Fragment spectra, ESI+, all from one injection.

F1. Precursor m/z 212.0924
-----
1. 166.0867	645 (C9H12NO2+ (loss of CH2O2))
2. 164.0705	120 (C9H10NO2+ (loss of CH4O2))
3. 149.0774	53
4. 148.0786	127
5. 136.0758	1000 (C8H10NO+ (loss of C2H4O3))
6. 120.0869	70
7. 118.0658	136 (C8H8N+ (loss of C2H6O4))
8. 108.0440	243 (C6H6NO+)
9. 87.0419	60
10. 80.0500	160 (C5H6N+)
-----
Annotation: Likely formula C10H13NO4 ([M+H]+, ion C10H14NO4+). (p = 0.95). Elutes at 2.5 min.
Possible structures for C10H13NO4 [M+H]+ (probability): 4-[2-formyl-5-(hydroxymethyl)pyrrol-1-yl]butanoic acid, O=Cc1ccc(CO)n1CCCC(=O)O, p=0.33; 2-[2-formyl-5-(hydroxymethyl)pyrrol-1-yl]butanoic acid, CCC(C(=O)O)n1c(C=O)ccc1CO, p=0.04; something else, p=0.63

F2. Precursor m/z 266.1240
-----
1. 248.1136	1000 (C10H18NO6+ (loss of H2O))
2. 230.1031	493 (C10H16NO5+ (loss of 2 H2O))
3. 212.0927	148 (C10H14NO4+ (loss of 3 H2O))
4. 194.0822	180 (C10H12NO3+ (loss of H8O4))
5. 182.0820	206 (C9H12NO3+ (loss of CH8O4))
6. 128.0711	352 (C6H10NO2+)
7. 116.0714	187 (C5H10NO2+)
8. 98.0607	503 (C5H8NO+)
9. 97.0289	172 (C5H5O2+)
10. 87.0449	243 (C4H7O2+)
-----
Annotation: The ion is C10H20NO7+. (p = 1.00). Elutes at 0.2 min.

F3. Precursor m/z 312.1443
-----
1. 312.1470	239 (C15H22NO6+ (precursor))
2. 295.1364	154
3. 294.1344	1000 (C15H20NO5+ (loss of H2O))
4. 220.0973	268 (C12H14NO3+ (loss of C3H8O3))
5. 202.0871	154 (C12H12NO2+)
6. 198.1127	279 (C10H16NO3+)
7. 194.1209	177
8. 167.0706	716 (C9H11O3+)
9. 165.0540	169
10. 120.0812	371 (C8H10N+)
-----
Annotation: Likely formula C15H21NO6 ([M+H]+, ion C15H22NO6+). (p = 0.88). Elutes at 0.4 min.

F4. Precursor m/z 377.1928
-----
1. 342.1718	67
2. 341.1716	261 (C16H25N2O6+ (loss of 2 H2O))
3. 293.1484	265
4. 242.1035	85 (C11H16NO5+)
5. 234.1346	70 (C10H20NO5+)
6. 217.1276	125
7. 216.1238	1000 (C10H18NO4+)
8. 198.1130	169 (C10H16NO3+)
9. 150.0908	70
10. 116.0716	137 (C5H10NO2+)
-----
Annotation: Likely formula C16H28N2O8 ([M+H]+, ion C16H29N2O8+). (p = 0.99). Elutes at 0.7 min.
Possible structures for C16H28N2O8 [M+H]+ (probability): CC(C)C(NCC(=O)C(O)C(O)C(O)CO)C(=O)N1CCCC1C(=O)O (in silico), p=0.14; something else, p=0.86

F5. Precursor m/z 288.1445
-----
1. 288.1438	1000 (C13H22NO6+ (precursor))
2. 270.1351	518 (C13H20NO5+ (loss of H2O))
3. 242.1028	205 (C11H16NO5+ (loss of C2H6O))
4. 198.1133	573 (C10H16NO3+ (loss of C3H6O3))
5. 170.0818	293 (C8H12NO3+)
6. 156.1014	277
7. 142.0859	370
8. 128.0711	938 (C6H10NO2+)
9. 124.0763	467 (C7H10NO+)
10. 114.0562	460 (C5H8NO2+)
-----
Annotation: The ion is C13H22NO6+. (p = 0.97). Elutes at 0.7 min.

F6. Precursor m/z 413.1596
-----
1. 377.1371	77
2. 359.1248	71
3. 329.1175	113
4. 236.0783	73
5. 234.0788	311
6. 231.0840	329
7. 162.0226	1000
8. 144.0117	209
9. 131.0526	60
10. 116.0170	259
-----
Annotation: No confident match or formula. Elutes at 0.4 min.

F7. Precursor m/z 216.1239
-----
1. 216.1234	656 (C10H18NO4+ (precursor))
2. 199.1162	47
3. 198.1131	1000 (C10H16NO3+ (loss of H2O))
4. 180.1028	85 (C10H14NO2+ (loss of 2 H2O))
5. 154.0873	147 (C8H12NO2+ (loss of C2H6O2))
6. 152.1070	55 (C9H14NO+ (loss of CH2O2 + H2O))
7. 145.0748	45
8. 134.0963	46 (C9H12N+ (loss of CH6O4))
9. 127.0962	48
10. 126.0917	675 (C7H12NO+ (loss of C3H6O3))
-----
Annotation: The ion is C10H18NO4+. (p = 1.00). Elutes at 0.3 min.

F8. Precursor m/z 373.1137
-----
1. 197.0810	137 (C10H13O4+)
2. 179.0710	278 (C10H11O3+)
3. 159.0305	47 (C6H7O5+)
4. 141.0190	172 (C6H5O4+)
5. 123.0448	58 (C7H7O2+)
6. 106.0374	55
7. 105.0343	1000 (C7H5O+)
-----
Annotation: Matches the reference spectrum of 6-(3-benzoyloxy-2-hydroxypropoxy)-3,4,5-trihydroxyoxane-2-carboxylic acid. Formula C16H20O10, ion [M+H]+, structure O=C(OCC(O)COC1OC(C(=O)O)C(O)C(O)C1O)c1ccccc1. Isomers are not excluded. Elutes at 3.3 min.

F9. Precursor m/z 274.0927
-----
1. 238.0717	397 (C11H12NO5+ (loss of 2 H2O))
2. 214.1078	278
3. 192.0665	692 (C10H10NO3+ (loss of CH6O4))
4. 164.0708	400 (C9H10NO2+)
5. 154.0504	449 (C7H8NO3+)
6. 142.0502	275 (C6H8NO3+)
7. 130.0504	1000 (C5H8NO3+)
8. 114.0556	339 (C5H8NO2+)
9. 97.0291	679 (C5H5O2+)
10. 84.0452	267 (C4H6NO+)
-----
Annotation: Likely formula C11H15NO7 ([M+H]+, ion C11H16NO7+). (p = 0.73). Elutes at 0.3 min.
Possible structures for C11H17NO8 [M+H-H2O]+ (probability): O=C(O)C1CCC(=O)N1CC1(O)OCC(O)C(O)C1O, p=0.08; N-Fructosyl pyroglutamate, O=C(O)C1CCC(=O)N1CC1(O)OC(CO)C(O)C1O, p=0.07; something else, p=0.85

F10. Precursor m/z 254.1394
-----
1. 254.1373	77 (C13H20NO4+ (precursor))
2. 236.1292	87 (C13H18NO3+ (loss of H2O))
3. 218.1186	131 (C13H16NO2+ (loss of 2 H2O))
4. 168.0751	89
5. 167.0709	1000 (C9H11O3+ (loss of C4H9NO))
6. 140.1078	300 (C8H14NO+)
7. 136.1129	112 (C9H14N+)
8. 126.0914	168 (C7H12NO+)
9. 121.0660	93 (C8H9O+)
10. 100.0764	110 (C5H10NO+)
-----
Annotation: Likely formula C13H19NO4 ([M+H]+, ion C13H20NO4+). (p = 0.92). Elutes at 0.6 min.

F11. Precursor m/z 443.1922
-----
1. 263.1296	379 (C15H19O4+)
2. 245.1186	572 (C15H17O3+)
3. 233.1182	643 (C14H17O3+)
4. 227.1060	323
5. 215.1073	667 (C14H15O2+)
6. 203.1058	208
7. 199.1124	200 (C14H15O+)
8. 187.1125	1000 (C13H15O+)
9. 173.0965	251 (C12H13O+)
10. 135.0809	905 (C9H11O+)
-----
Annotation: Likely formula C21H30O10 ([M+H]+, ion C21H31O10+). (p = 0.99). Elutes at 3.7 min.
Possible structures for C21H30O10 [M+H]+ (probability): CC(C=CC1(O)C(C)=CC(=O)CC1(C)COC1OC(CO)C(O)C(O)C1O)=CC(=O)O, p=0.08; CC(C=CC1(O)C(COC2OC(CO)C(O)C(O)C2O)=CC(=O)CC1(C)C)=CC(=O)O, p=0.05; something else, p=0.87

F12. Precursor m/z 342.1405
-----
1. 324.1293	172 (C12H22NO9+ (loss of H2O))
2. 307.1224	129
3. 306.1192	1000 (C12H20NO8+ (loss of 2 H2O))
4. 288.1087	414 (C12H18NO7+ (loss of 3 H2O))
5. 240.0876	221 (C11H14NO5+)
6. 186.0771	77 (C8H12NO4+)
7. 174.0770	337 (C7H12NO4+)
8. 162.0770	210 (C6H12NO4+)
9. 156.0663	118 (C7H10NO3+)
10. 144.0664	126 (C6H10NO3+)
-----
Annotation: Likely formula C12H23NO10 ([M+H]+, ion C12H24NO10+). (p = 0.97). Elutes at 0.2 min.

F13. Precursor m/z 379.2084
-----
1. 343.1847	159
2. 341.1710	136
3. 295.1660	399 (C15H23N2O4+ (loss of CH8O4))
4. 293.1505	121 (C15H21N2O4+ (loss of CH10O4))
5. 217.1267	98
6. 216.1231	1000 (C10H18NO4+)
7. 203.0530	101 (C3H11N2O8+)
8. 198.1126	288 (C10H16NO3+)
9. 180.1021	108 (C10H14NO2+)
10. 150.0912	284 (C9H12NO+)
-----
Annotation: Likely formula C16H30N2O8 ([M+H]+, ion C16H31N2O8+). Likely class: Carboxylic acids and derivatives. (p = 0.97). Elutes at 0.5 min.
Possible structures for C16H30N2O8 [M+H]+ (probability): CC(C)C(NC(=O)C(NCC(=O)C(O)C(O)C(O)CO)C(C)C)C(=O)O (in silico), p=0.10; CC(C)C(NC(=O)C(NCC1(O)OCC(O)C(O)C1O)C(C)C)C(=O)O (in silico), p=0.04; something else, p=0.86

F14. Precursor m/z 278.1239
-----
1. 260.1135	782 (C11H18NO6+ (loss of H2O))
2. 244.1174	213
3. 242.1030	969 (C11H16NO5+ (loss of 2 H2O))
4. 232.1187	565 (C10H18NO5+ (loss of CH2O2))
5. 216.1233	598 (C10H18NO4+ (loss of CH2O3))
6. 214.1082	1000 (C10H16NO4+ (loss of CH2O2 + H2O))
7. 198.1129	274 (C10H16NO3+ (loss of CH4O4))
8. 196.0975	193 (C10H14NO3+ (loss of CH6O4))
9. 128.0710	716 (C6H10NO2+)
10. 100.0763	206 (C5H10NO+)
-----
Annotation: Likely formula C11H19NO7 ([M+H]+, ion C11H20NO7+). (p = 0.98). Elutes at 0.3 min.
Possible structures for C11H19NO7 [M+H]+ (probability): O=C(CN1CCCC1C(=O)O)C(O)C(O)C(O)CO, p=0.25; O=C(O)C1CCCN1CC1(O)OCC(O)C(O)C1O, p=0.12; N-(1-Deoxy-1-fructosyl)proline, O=C(O)C1CCCN1CC1(O)OC(CO)C(O)C1O, p=0.07; O=C(O)C1CCCN1C1C(O)OC(CO)C(O)C1O, p=0.05; something else, p=0.51

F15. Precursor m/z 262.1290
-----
1. 244.1194	262 (C11H18NO5+ (loss of H2O))
2. 242.1039	411
3. 232.1193	257 (C10H18NO5+ (loss of CH2O))
4. 216.1235	1000 (C10H18NO4+ (loss of CH2O2))
5. 214.1088	609 (C10H16NO4+ (loss of CH4O2))
6. 198.1127	460 (C10H16NO3+ (loss of CH2O2 + H2O))
7. 131.0538	386
8. 130.0503	512 (C5H8NO3+)
9. 128.0712	540 (C6H10NO2+)
10. 84.0454	301 (C4H6NO+)
-----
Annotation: The ion is C11H20NO6+. Likely class: Carboxylic acids and derivatives. (p = 0.98). Elutes at 0.3 min.

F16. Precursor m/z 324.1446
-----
1. 324.1438	489 (C16H22NO6+ (precursor))
2. 310.1313	312 (C15H20NO6+ (loss of CH2))
3. 292.1189	758 (C15H18NO5+ (loss of CH4O))
4. 264.1251	988 (C14H18NO4+ (loss of C2H4O2))
5. 246.1139	370 (C14H16NO3+ (loss of C2H6O3))
6. 234.1142	306 (C13H16NO3+ (loss of C3H6O3))
7. 162.0907	255
8. 144.0787	261
9. 132.0808	1000 (C9H10N+)
10. 120.0815	645 (C8H10N+)
-----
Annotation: The ion is C16H22NO6+. (p = 0.98). Elutes at 0.6 min.

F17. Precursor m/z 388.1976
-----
1. 388.1960	257 (C18H30NO8+ (precursor))
2. 371.1908	131
3. 370.1866	1000 (C18H28NO7+ (loss of H2O))
4. 352.1772	128 (C18H26NO6+ (loss of 2 H2O))
5. 324.1446	239 (C16H22NO6+ (loss of C2H8O2))
6. 282.1347	85 (C14H20NO5+)
7. 264.1231	81
8. 255.0861	67
9. 197.0816	94 (C10H13O4+)
10. 82.0656	79 (C5H8N+)
-----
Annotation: The ion is best explained as C18H30NO8+. Elutes at 0.8 min.

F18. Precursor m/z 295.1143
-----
1. 259.0933	502 (C10H15N2O6+ (loss of 2 H2O))
2. 211.0718	1000 (C9H11N2O4+ (loss of CH8O4))
3. 200.0564	215 (C8H10NO5+ (loss of C2H9NO3))
4. 194.0451	803 (C9H8NO4+)
5. 166.0507	344 (C8H8NO3+)
6. 165.0665	226 (C8H9N2O2+)
7. 154.0503	604 (C7H8NO3+)
8. 152.0347	358 (C7H6NO3+)
9. 150.0549	382 (C8H8NO2+)
10. 122.0610	270 (C7H8NO+)
-----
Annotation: Likely formula C10H18N2O8 ([M+H]+, ion C10H19N2O8+). (p = 0.99). Elutes at 0.2 min.
Possible structures for C10H18N2O8 [M+H]+ (probability): NC(=O)CC(NC(C=O)C(O)C(O)C(O)CO)C(=O)O (in silico), p=0.15; Fructose-asparagine, NC(=O)CC(NCC(=O)C(O)C(O)C(O)CO)C(=O)O, p=0.12; NC(=O)CC(NCC1(O)OCC(O)C(O)C1O)C(=O)O, p=0.05; something else, p=0.68

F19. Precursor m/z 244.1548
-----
1. 244.1557	326 (C12H22NO4+ (precursor))
2. 242.1554	73
3. 227.1453	92
4. 226.1443	1000 (C12H20NO3+ (loss of H2O))
5. 217.0146	70
6. 198.1125	350 (C10H16NO3+ (loss of C2H6O))
7. 182.1186	78 (C10H16NO2+ (loss of C2H6O2))
8. 128.0715	83 (C6H10NO2+)
9. 126.0928	131 (C7H12NO+)
10. 110.0604	124 (C6H8NO+)
-----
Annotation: The ion is C12H22NO4+. (p = 0.97). Elutes at 0.4 min.

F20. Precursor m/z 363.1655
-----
1. 327.1450	42 (C16H23O7+ (loss of 2 H2O))
2. 165.0917	349 (C10H13O2+)
3. 155.1064	138
4. 138.1007	131
5. 137.0968	1000 (C9H13O+)
6. 125.0588	52
7. 109.1020	220 (C8H13+)
8. 81.0702	46 (C6H9+)
-----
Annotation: The ion is C16H27O9+. (p = 0.98). Elutes at 3.4 min.

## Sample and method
Source given for the study: food metagenome
Acquired on: maXis
Food category: food_source_plant
Method: C18 reverse phase UHPLC, ESI positive, Bruker maXis impact HD
Setting: solid material, frozen
Extract: ethanol-water (19:1)
Material: Fig_dried_uncooked
Data set: GFOP - Food - Beverage - Data set 1
